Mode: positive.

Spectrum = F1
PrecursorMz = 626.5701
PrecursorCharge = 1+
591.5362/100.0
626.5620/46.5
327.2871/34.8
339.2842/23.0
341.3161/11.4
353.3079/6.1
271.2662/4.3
Likely formula C38H72O5 ([M+NH4]+, ion C38H76NO5+). It comes off at 8.2 min.

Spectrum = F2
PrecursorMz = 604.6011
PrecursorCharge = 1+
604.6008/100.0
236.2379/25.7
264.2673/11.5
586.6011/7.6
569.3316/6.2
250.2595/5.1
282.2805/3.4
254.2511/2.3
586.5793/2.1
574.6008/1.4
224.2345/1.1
Ion formula probably C40H78NO2+. Another ion of the same compound would help confirm this. It comes off at 8.5 min.

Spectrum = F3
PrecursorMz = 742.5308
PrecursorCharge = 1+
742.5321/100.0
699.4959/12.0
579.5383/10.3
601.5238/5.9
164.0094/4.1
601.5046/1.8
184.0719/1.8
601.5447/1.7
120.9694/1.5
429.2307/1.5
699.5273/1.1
Ion formula C39H78NNaO8P+; adduct and structure open. Likely class: Glycerophospholipids. It comes off at 7.3 min.

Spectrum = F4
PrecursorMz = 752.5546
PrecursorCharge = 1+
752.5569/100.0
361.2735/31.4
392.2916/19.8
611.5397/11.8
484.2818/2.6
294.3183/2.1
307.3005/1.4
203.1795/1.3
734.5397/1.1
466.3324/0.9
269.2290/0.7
Fragment formulas: 611.5397 C41H71O3+, 392.2916 C20H43NO4P+, 361.2735 C23H37O3+. Lipid PE O-38:5 (C43H78NO7P, [M+H]+); chains and positions are not fixed. It comes off at 7.3 min.

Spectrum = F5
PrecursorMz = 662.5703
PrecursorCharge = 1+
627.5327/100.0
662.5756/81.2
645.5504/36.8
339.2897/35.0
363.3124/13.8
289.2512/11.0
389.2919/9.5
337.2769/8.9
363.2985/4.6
Main product ions: 645.5504 C41H73O5+, 627.5327 C41H71O4+, 363.3124 C20H43O5+, 339.2897 C21H39O3+. Likely formula C41H72O5 ([M+NH4]+, ion C41H76NO5+). Likely class: Glycerolipids. It comes off at 7.9 min.

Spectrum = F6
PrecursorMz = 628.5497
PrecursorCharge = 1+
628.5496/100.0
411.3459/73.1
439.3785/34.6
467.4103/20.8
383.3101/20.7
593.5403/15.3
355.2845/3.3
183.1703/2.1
Ion formula C37H74NO6+; adduct and structure open. Likely class: Glycerolipids. It comes off at 8.2 min.

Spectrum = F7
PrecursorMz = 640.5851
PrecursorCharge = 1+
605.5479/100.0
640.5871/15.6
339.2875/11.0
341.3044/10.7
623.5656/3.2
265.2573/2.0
Fragment formulas: 605.5479 C39H73O4+, 341.3044 C21H41O3+, 339.2875 C21H39O3+. Likely formula C39H74O5 ([M+NH4]+, ion C39H78NO5+). Likely class: Glycerolipids. It comes off at 8.5 min.

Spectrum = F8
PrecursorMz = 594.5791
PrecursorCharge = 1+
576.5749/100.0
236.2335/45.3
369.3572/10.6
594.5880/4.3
Ion formula C38H76NO3+; adduct and structure open. It comes off at 8.0 min.

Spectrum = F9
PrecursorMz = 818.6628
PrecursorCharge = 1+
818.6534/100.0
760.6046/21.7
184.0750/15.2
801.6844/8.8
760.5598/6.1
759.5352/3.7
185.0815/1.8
Main product ions: 185.0815 C9H13O4+, 184.0750 C12H10NO+. phosphatidylcholine; PC 38:0; C46H92NO8P; [M+H]+. Only the total of carbons and double bonds is known. It comes off at 8.1 min.

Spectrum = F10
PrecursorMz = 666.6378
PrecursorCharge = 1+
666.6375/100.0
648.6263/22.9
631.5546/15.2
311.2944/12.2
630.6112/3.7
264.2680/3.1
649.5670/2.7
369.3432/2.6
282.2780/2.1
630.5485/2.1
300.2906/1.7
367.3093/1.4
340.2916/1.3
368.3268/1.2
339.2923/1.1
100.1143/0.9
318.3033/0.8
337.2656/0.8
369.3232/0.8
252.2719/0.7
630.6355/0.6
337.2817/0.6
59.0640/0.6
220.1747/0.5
Likely formula C42H83NO4 ([M+H]+, ion C42H84NO4+). Likely class: Sphingolipids. It comes off at 8.2 min.

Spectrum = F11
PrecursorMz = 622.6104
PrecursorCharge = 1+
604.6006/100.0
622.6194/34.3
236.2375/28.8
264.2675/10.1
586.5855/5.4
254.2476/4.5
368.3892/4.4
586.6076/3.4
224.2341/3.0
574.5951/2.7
Ion formula C40H80NO3+; adduct and structure open. Likely class: Sphingolipids. It comes off at 8.5 min.

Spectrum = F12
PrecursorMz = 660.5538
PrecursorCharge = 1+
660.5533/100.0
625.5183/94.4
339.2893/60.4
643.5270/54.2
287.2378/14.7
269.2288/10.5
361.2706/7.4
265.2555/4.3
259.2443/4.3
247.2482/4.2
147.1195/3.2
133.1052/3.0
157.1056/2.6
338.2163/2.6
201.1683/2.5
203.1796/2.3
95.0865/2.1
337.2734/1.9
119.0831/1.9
diacylglycerol; DG 18:1_20:4; C41H70O5; [M+NH4]+. It comes off at 7.6 min.

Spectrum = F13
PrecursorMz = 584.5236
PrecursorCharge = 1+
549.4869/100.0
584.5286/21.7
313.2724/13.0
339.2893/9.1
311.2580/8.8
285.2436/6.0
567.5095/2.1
Assigned ions: 549.4869 C35H65O4+, 339.2893 C21H39O3+, 313.2724 C19H37O3+. Likely formula C35H66O5 ([M+NH4]+, ion C35H70NO5+). Likely class: Glycerolipids. It comes off at 7.5 min.

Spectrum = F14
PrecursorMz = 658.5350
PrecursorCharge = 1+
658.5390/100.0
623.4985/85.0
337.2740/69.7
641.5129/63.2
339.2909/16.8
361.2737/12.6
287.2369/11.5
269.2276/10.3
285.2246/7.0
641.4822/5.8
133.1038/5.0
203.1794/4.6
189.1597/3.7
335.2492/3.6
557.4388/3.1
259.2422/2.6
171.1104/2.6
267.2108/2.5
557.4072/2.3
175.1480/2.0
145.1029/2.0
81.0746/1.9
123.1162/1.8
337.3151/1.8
DG 18:2_20:4, C41H68O5, [M+NH4]+; diacylglycerol by its class-specific fragments. It comes off at 7.2 min.

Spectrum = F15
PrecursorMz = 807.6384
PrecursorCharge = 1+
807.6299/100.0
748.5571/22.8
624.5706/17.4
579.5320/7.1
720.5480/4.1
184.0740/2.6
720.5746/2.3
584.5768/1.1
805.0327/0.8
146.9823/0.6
Lipid SM 40:2;O2 (C45H89N2O6P, [M+Na]+); chains and positions are not fixed. It comes off at 7.3 min.

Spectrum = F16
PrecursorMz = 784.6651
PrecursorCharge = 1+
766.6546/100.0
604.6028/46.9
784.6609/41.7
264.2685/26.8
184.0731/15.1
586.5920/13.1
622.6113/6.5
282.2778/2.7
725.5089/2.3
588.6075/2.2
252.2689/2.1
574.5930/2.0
Fragments: 766.6546 C46H88NO7+, 622.6113 C40H80NO3+, 604.6028 C40H78NO2+, 586.5920 C40H76NO+, 264.2685 C18H34N+. Likely formula C46H89NO8 ([M+H]+, ion C46H90NO8+). Likely class: Sphingolipids. It comes off at 7.9 min.

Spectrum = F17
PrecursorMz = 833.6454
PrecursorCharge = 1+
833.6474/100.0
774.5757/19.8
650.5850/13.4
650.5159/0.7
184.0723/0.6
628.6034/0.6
Lipid SM 42:3;O2 (C47H91N2O6P, [M+Na]+); chains and positions are not fixed. It comes off at 7.4 min.

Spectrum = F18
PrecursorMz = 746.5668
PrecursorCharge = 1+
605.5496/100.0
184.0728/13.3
Ion formula C41H81NO8P+; adduct and structure open. Likely class: Glycerophospholipids. It comes off at 7.4 min.

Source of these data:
Study design: Rats selectively bred for low (LCR) or high (HCR) running capacity were sampled at rest or after 10 minutes of exercise. Mitochondria isolated from gastrocnemius muscle were profiled by lipidomics-style LC-MS. The design compares exercise versus rest and the two lines.
Run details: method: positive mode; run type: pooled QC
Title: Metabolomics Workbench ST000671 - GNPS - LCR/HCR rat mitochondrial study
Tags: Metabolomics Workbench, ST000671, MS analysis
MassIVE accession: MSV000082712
